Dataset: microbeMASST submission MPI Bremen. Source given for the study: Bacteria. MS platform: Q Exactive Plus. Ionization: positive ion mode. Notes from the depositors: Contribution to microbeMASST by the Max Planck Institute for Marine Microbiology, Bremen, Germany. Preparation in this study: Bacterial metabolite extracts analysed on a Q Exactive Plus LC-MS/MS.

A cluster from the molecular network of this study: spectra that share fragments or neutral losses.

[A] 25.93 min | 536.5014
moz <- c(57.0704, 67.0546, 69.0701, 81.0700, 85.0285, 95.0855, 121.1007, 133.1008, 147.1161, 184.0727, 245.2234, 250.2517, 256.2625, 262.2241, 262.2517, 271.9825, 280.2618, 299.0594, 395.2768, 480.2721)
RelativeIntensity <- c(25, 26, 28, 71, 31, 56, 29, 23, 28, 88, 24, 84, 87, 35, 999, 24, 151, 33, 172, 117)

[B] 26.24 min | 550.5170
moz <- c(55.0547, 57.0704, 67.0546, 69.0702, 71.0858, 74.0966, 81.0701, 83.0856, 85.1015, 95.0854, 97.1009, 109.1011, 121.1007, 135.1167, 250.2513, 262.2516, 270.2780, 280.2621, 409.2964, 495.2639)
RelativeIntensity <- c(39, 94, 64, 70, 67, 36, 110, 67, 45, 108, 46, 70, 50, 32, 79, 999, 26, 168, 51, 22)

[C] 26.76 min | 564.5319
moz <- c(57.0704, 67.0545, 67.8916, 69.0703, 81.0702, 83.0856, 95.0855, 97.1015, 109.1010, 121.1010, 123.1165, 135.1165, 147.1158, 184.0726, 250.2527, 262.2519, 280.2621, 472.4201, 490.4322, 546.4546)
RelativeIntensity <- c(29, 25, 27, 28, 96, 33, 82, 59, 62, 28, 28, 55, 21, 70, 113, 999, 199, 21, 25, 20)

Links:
C = B +CH2 (14.0149)
B = A +CH2 (14.0156)

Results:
B: C35H68NO3+; most likely C35H67NO3 as [M+H]+. No structure assigned. Class: Fatty Acyls.
C: C36H70NO3+; most likely C36H69NO3 as [M+H]+. No structure assigned.
A: C34H66NO3+; most likely C34H65NO3 as [M+H]+. No structure assigned.
